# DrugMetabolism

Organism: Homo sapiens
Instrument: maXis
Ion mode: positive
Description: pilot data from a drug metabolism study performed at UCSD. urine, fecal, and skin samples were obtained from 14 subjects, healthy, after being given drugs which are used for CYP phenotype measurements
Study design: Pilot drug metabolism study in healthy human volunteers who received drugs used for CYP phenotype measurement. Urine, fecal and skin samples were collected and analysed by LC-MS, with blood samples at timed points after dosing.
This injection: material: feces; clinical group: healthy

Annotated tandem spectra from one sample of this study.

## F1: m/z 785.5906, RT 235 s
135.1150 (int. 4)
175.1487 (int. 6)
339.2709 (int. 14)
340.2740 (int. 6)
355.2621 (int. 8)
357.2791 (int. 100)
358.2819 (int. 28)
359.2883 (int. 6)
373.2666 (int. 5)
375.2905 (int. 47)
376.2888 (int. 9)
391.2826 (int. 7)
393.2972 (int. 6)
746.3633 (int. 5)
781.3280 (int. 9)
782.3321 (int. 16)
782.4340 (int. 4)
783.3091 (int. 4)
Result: The ion is C48H81O8+.

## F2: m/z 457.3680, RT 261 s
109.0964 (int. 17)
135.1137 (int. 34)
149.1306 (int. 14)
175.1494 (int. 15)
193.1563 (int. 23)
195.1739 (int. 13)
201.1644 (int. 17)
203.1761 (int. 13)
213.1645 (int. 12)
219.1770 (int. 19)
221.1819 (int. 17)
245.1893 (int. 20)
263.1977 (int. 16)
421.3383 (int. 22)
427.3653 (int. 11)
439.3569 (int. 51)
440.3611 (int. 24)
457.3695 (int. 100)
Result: Main product ions: 439.3569 C30H47O2+, 245.1893 C17H25O+, 193.1563 C13H21O+. The ion is C30H49O3+.

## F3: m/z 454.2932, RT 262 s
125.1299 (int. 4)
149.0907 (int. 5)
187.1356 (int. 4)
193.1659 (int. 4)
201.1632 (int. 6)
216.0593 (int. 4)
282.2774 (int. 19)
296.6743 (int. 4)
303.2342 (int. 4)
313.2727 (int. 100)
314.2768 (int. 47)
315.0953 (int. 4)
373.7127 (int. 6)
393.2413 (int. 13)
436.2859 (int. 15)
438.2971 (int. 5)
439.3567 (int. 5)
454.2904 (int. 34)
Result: LPE 16:0, C21H44NO7P, [M+H]+; lysophosphatidylethanolamine by its class-specific fragments.

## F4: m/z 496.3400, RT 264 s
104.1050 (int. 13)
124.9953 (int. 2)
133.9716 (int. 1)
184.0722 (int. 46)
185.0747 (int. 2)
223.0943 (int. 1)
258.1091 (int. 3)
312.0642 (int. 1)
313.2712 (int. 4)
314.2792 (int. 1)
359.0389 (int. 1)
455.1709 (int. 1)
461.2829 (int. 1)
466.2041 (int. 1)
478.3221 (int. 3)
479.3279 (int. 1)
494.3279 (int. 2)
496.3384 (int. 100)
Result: Assigned ions: 313.2712 C19H37O3+, 184.0722 C5H15NO4P+, 104.1050 C5H14NO+. The ion is C24H51NO7P+. Likely class: Glycerophospholipids.

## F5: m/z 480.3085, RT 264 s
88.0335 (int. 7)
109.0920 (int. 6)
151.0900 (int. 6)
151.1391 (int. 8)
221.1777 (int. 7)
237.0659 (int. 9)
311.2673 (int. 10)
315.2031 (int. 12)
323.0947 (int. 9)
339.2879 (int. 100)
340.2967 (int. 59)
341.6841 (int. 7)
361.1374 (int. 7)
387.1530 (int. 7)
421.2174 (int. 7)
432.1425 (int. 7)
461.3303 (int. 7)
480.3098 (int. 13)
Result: LPE 18:1, C23H46NO7P, [M+H]+; lysophosphatidylethanolamine by its class-specific fragments.

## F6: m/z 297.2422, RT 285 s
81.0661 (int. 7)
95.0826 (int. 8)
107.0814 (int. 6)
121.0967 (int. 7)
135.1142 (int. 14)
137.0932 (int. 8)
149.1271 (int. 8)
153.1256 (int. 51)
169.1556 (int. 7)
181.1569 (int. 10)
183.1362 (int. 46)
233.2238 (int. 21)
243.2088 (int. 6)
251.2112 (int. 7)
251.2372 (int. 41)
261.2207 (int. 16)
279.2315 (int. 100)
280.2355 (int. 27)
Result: Main product ions: 279.2315 C18H31O2+, 251.2372 C17H31O+, 183.1362 C11H19O2+, 153.1256 C10H17O+. Likely formula C18H32O3 ([M+H]+, ion C18H33O3+).

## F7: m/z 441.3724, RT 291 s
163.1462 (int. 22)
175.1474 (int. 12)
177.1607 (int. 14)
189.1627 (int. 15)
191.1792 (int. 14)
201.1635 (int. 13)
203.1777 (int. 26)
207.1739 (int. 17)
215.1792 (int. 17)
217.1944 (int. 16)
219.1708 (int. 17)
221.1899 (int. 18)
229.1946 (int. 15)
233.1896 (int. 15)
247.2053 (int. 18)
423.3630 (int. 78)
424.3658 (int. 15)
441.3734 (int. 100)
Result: The ion is C30H49O2+. Likely class: Prenol lipids.

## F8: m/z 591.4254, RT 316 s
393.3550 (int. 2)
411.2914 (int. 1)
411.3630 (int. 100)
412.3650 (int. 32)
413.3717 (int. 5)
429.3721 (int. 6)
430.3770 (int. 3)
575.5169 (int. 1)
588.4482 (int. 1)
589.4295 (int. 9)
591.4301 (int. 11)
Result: Likely formula C35H58O7 ([M+H]+, ion C35H59O7+).
Ranked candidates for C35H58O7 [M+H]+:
  0.47 CCC(CCC(C)C1CCC2C3C(=O)C=C4CC(OC5OC(CO)C(O)C(O)C5O)CCC4(C)C3CCC12C)C(C)C
  0.53 none of these

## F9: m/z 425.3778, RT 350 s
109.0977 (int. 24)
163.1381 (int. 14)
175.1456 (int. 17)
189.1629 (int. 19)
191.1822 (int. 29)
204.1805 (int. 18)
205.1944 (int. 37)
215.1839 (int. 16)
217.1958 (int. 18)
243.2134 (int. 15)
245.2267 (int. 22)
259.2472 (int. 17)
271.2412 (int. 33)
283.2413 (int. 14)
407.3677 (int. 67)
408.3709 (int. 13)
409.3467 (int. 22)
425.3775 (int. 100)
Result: The ion is C30H49O+.

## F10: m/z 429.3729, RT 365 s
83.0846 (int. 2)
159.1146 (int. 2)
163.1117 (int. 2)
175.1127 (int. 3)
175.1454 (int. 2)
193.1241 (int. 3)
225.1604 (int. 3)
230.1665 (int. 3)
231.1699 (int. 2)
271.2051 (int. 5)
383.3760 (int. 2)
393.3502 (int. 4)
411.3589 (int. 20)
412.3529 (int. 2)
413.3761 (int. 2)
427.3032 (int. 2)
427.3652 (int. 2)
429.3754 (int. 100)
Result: Fragment formulas: 411.3589 C29H47O+, 393.3502 C29H45+, 271.2051 C19H27O+, 225.1604 C17H21+, 175.1127 C12H15O+, 163.1117 C11H15O+. The ion is C29H49O2+.

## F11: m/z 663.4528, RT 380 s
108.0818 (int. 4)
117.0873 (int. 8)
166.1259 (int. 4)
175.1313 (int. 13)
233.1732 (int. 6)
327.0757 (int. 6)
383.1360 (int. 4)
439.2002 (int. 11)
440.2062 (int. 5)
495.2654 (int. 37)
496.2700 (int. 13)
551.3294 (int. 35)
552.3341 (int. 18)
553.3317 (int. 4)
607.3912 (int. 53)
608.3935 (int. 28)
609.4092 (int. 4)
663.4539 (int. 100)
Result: Neutral losses: C4H8 (butene) to 607.3912. [M+H]+ of C42H63O4P. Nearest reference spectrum Tris(2,4-di-tert-butylphenyl)phosphate, CC(C)(C)c1ccc(OP(=O)(Oc2ccc(C(C)(C)C)cc2C(C)(C)C)Oc2ccc(C(C)(C)C)cc2C(C)(C)C)c(C(C)(C)C)c1; the fit is partial, so an isomer is as likely. Belongs to Organic phosphoric acids and derivatives.
